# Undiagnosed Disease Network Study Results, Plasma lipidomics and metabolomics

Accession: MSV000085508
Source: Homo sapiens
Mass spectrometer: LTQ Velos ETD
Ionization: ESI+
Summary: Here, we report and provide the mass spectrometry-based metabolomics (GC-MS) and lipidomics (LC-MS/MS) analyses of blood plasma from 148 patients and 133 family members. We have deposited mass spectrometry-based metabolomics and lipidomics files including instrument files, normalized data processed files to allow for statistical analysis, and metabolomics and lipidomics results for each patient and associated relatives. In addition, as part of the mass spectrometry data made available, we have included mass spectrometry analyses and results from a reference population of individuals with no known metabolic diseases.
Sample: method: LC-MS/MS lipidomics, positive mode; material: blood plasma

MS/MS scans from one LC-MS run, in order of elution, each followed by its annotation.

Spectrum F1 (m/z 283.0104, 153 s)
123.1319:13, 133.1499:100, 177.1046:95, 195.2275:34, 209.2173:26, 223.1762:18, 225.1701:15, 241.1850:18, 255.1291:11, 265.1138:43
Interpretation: Unassigned.

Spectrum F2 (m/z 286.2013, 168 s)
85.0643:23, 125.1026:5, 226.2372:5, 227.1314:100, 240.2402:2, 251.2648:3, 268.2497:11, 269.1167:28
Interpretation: Unknown.

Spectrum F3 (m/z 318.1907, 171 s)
95.0852:5 "C7H11+", 97.0646:40 "C6H9O+", 99.0439:100 "C5H7O2+", 101.0595:12 "C5H9O2+", 115.0753:37 "C6H11O2+", 123.0803:6 "C8H11O+", 145.0497:6 "C6H9O4+", 157.0859:44 "C8H13O3+", 169.0862:5 "C9H13O3+", 318.1882:10 "precursor"
Interpretation: Likely formula C15H24O6 ([M+NH4]+, ion C15H28NO6+). Confidence 0.93.

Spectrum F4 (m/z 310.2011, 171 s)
93.0696:5 "C7H9+", 107.0852:2 "C8H11+", 121.1011:20 "C9H13+", 131.0857:3 "C10H11+", 144.1018:4 "C7H14NO2+", 149.0961:12 "C10H13O+", 157.0495:4 "C7H9O4+", 167.1066:3 "C10H15O2+", 251.1278:26 "C14H19O4+ (loss of C3H9N)", 310.2010:100 "precursor"
Interpretation: Best ion formula, uncertain: C17H28NO4+. Class: Fatty Acyls. Confidence 0.75.

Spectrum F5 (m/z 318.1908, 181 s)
95.0854:6 "C7H11+", 97.0645:47 "C6H9O+", 99.0438:100 "C5H7O2+", 101.0596:16 "C5H9O2+", 113.0596:11 "C6H9O2+", 115.0752:37 "C6H11O2+", 123.0802:9 "C8H11O+", 125.0595:6 "C7H9O2+", 141.0911:11 "C8H13O2+", 157.0857:42 "C8H13O3+"
Interpretation: Composition C15H28NO6+; not identified further. Confidence 0.98.

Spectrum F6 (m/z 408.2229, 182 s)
97.0645:100 "C6H9O+", 99.0436:70 "C5H7O2+", 101.0595:53 "C5H9O2+", 109.0650:32 "C7H9O+", 113.0596:63 "C6H9O2+", 115.0753:64 "C6H11O2+", 118.0863:26 "C5H12NO2+", 123.0805:39 "C8H11O+", 131.0702:47 "C6H11O3+", 293.1367:27
Interpretation: Precursor ion composition C18H34NO9+; no structure assigned.

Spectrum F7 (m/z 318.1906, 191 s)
97.0646:44 "C6H9O+", 99.0438:100 "C5H7O2+", 101.0596:14 "C5H9O2+", 113.0596:11 "C6H9O2+", 115.0752:36 "C6H11O2+", 123.0803:9 "C8H11O+", 157.0858:38 "C8H13O3+", 169.0858:8 "C9H13O3+", 217.1263:9, 318.1907:10 "precursor"
Interpretation: Likely formula C15H24O6 ([M+NH4]+, ion C15H28NO6+). Confidence 0.93.

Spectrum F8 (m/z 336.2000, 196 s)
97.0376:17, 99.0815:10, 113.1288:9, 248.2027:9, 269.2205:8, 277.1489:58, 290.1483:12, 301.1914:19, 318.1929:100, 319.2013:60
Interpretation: Unassigned.

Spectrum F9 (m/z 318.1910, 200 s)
95.0854:7 "C7H11+", 97.0645:40 "C6H9O+", 99.0438:100 "C5H7O2+", 101.0596:15 "C5H9O2+", 109.0647:7 "C7H9O+", 113.0596:13 "C6H9O2+", 115.0752:33 "C6H11O2+", 156.1459:7, 157.0858:38 "C8H13O3+", 258.1781:37
Interpretation: Likely formula C15H24O6 ([M+NH4]+, ion C15H28NO6+). Confidence 0.91.

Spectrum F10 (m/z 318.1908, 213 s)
95.0852:6 "C7H11+", 97.0645:42 "C6H9O+", 99.0438:100 "C5H7O2+", 101.0594:14 "C5H9O2+", 109.0648:6 "C7H9O+", 113.0595:9 "C6H9O2+", 115.0752:33 "C6H11O2+", 141.0913:9 "C8H13O2+", 157.0858:40 "C8H13O3+", 258.1783:8
Interpretation: Composition C15H28NO6+; not identified further. Confidence 0.99.

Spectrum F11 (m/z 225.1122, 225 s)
99.0802:8 "C6H11O+", 123.0804:10 "C8H11O+", 137.0961:8 "C9H13O+ (loss of C3H4O3)", 151.1117:5 "C10H15O+ (loss of C2H2O3)", 165.0909:11 "C10H13O2+ (loss of C2H4O2)", 179.1066:16 "C11H15O2+ (loss of CH2O2)", 183.1019:5 "C10H15O3+ (loss of C2H2O)", 207.1016:8 "C12H15O3+ (loss of H2O)", 207.1378:5, 225.1123:100 "precursor"
Interpretation: Composition C12H17O4+; not identified further. Confidence 1.00.

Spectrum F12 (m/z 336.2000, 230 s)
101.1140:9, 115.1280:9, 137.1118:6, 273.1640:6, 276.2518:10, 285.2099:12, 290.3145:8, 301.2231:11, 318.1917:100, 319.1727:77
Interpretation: Unassigned.

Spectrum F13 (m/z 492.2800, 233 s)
97.0645:86 "C6H9O+", 99.0438:100 "C5H7O2+", 101.0595:38 "C5H9O2+", 111.0801:32 "C7H11O+", 113.0594:56 "C6H9O2+", 115.0752:50 "C6H11O2+", 123.0804:36 "C8H11O+", 127.0750:28 "C7H11O2+", 131.0703:31 "C6H11O3+", 157.0860:23 "C8H13O3+"
Interpretation: Composition C23H42NO10+; not identified further. Confidence 0.95.

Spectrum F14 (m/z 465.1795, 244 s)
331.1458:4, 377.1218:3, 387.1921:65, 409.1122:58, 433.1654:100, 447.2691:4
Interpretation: No confident match or formula.

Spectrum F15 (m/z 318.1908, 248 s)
95.0851:7 "C7H11+", 97.0646:44 "C6H9O+", 99.0439:100 "C5H7O2+", 101.0595:13 "C5H9O2+", 113.0596:9 "C6H9O2+", 115.0753:35 "C6H11O2+", 123.0803:8 "C8H11O+", 125.0599:7 "C7H9O2+", 157.0860:39 "C8H13O3+", 318.1920:7 "precursor"
Interpretation: Composition C15H28NO6+; not identified further. Confidence 0.98.

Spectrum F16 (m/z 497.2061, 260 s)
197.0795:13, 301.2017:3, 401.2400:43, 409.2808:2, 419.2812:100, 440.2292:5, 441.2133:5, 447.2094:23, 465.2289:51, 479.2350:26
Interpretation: Not annotated.

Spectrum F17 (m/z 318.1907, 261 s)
97.0645:45 "C6H9O+", 99.0438:100 "C5H7O2+", 101.0595:13 "C5H9O2+", 113.0595:7 "C6H9O2+", 115.0752:36 "C6H11O2+", 123.0803:7 "C8H11O+", 125.0595:7 "C7H9O2+", 141.0909:7 "C8H13O2+", 157.0858:43 "C8H13O3+", 169.0863:5 "C9H13O3+"
Interpretation: Composition C15H28NO6+; not identified further. Confidence 0.98.

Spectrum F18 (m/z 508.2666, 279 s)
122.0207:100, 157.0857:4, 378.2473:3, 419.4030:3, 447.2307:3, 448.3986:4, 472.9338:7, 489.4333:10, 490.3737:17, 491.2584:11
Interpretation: Not annotated.

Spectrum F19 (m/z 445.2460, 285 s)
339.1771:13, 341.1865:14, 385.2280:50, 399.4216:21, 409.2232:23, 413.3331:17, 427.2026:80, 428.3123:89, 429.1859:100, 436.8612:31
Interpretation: Not annotated.

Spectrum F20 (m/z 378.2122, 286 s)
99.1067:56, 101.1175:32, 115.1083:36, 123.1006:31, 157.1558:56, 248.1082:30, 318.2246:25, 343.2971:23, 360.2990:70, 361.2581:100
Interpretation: No annotation.

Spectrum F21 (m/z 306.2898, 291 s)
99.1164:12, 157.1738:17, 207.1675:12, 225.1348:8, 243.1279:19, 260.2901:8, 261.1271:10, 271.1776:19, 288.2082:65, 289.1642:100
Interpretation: No annotation.

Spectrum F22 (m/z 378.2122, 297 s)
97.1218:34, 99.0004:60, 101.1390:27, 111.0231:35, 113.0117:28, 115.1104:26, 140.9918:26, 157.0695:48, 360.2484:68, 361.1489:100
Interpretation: No annotation.

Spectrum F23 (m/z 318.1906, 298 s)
97.0645:39 "C6H9O+", 99.0438:100 "C5H7O2+", 101.0595:12 "C5H9O2+", 113.0597:8 "C6H9O2+", 115.0752:34 "C6H11O2+", 155.0703:9 "C8H11O3+", 157.0858:39 "C8H13O3+", 169.0858:8 "C9H13O3+", 299.2010:30, 300.2047:11
Interpretation: Likely formula C15H24O6 ([M+NH4]+, ion C15H28NO6+). Confidence 0.91.

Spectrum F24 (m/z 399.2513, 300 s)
98.9841:9 "H4O4P+", 101.0959:14 "C6H13O+", 111.0440:3, 123.0417:4, 124.9998:6 "C2H6O4P+", 143.0104:20 "C2H8O5P+", 199.0731:100 "C6H16O5P+", 243.0991:3 "C8H20O6P+", 267.1206:4, 299.1621:20 "C12H28O6P+"
Interpretation: Tentative: Tri(butoxyethyl)phosphate (C18H39O7P, [M+H]+), CCCCOCCOP(=O)(OCCOCCCC)OCCOCCCC, or a close isomer.

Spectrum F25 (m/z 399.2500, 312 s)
98.9840:5 "H4O4P+", 101.0959:10 "C6H13O+ (piece *CCOCCCC)", 123.0416:3, 124.9998:4 "C2H6O4P+", 143.0105:15 "C2H8O5P+", 199.0731:100 "C6H16O5P+", 243.0996:4 "C8H20O6P+", 287.0681:4, 299.1621:29 "C12H28O6P+ (piece *OP(=O)(OCCOCCCC)OCCOCCCC)", 343.1307:30
Interpretation: [M+H]+ of C18H39O7P: Tri(butoxyethyl)phosphate, CCCCOCCOP(=O)(OCCOCCCC)OCCOCCCC. Class: Organic phosphoric acids and derivatives. Confidence 0.90.
Structure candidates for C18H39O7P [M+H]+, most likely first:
  Tri(butoxyethyl)phosphate, CCCCOCCOP(=O)(OCCOCCCC)OCCOCCCC, p=0.90
  other, p=0.10

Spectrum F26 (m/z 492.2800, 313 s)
95.0850:18 "C7H11+", 97.0645:89 "C6H9O+", 99.0438:100 "C5H7O2+", 101.0597:49 "C5H9O2+", 111.0802:40 "C7H11O+", 113.0594:59 "C6H9O2+", 115.0751:41 "C6H11O2+", 123.0804:42 "C8H11O+", 131.0702:45 "C6H11O3+", 184.0733:24 "C9H12O4+•"
Interpretation: Composition C23H42NO10+; not identified further. Confidence 0.95.

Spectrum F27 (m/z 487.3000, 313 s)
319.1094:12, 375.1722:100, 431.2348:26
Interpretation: Unknown.

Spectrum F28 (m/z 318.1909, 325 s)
97.0645:43 "C6H9O+", 99.0438:100 "C5H7O2+", 101.0596:15 "C5H9O2+", 113.0596:8 "C6H9O2+", 115.0753:36 "C6H11O2+", 123.0805:7 "C8H11O+", 141.0908:7 "C8H13O2+", 157.0858:39 "C8H13O3+", 169.0858:7 "C9H13O3+", 318.1952:10
Interpretation: Likely formula C15H24O6 ([M+NH4]+, ion C15H28NO6+). Confidence 0.93.

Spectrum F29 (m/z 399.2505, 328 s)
98.9839:10 "H4O4P+", 101.0958:13 "C6H13O+", 123.0416:3, 124.9998:5 "C2H6O4P+", 143.0104:18 "C2H8O5P+", 199.0730:100 "C6H16O5P+", 243.0993:4 "C8H20O6P+", 267.1199:3, 299.1619:20 "C12H28O6P+"
Interpretation: Formula C18H39O7P, ion [M+H]+. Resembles Tri(butoxyethyl)phosphate (CCCCOCCOP(=O)(OCCOCCCC)OCCOCCCC) but not peak for peak; possibly an isomer.

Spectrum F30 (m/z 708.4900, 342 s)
121.0648:11 "C8H9O+", 131.0704:11 "C6H11O3+", 133.0861:100 "C6H13O3+", 165.0912:19 "C10H13O2+", 177.1122:34 "C8H17O4+", 233.1901:32 "C16H25O+", 277.2165:79 "C18H29O2+", 321.2429:14 "C20H33O3+", 691.4631:12 "C36H67O12+ (loss of NH3)", 708.4909:11 "precursor"
Interpretation: Likely formula C36H66O12 ([M+NH4]+, ion C36H70NO12+). Confidence 0.90.
Structure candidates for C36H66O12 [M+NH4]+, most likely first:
  Octoxynol-11, CC(C)(C)CC(C)(C)c1ccc(OCCOCCOCCOCCOCCOCCOCCOCCOCCOCCOCCO)cc1, p=0.44
  CCCCCCCCc1ccc(OCCOCCOCCOCCOCCOCCOCCOCCOCCOCCOCCO)cc1, p=0.20
  other, p=0.36
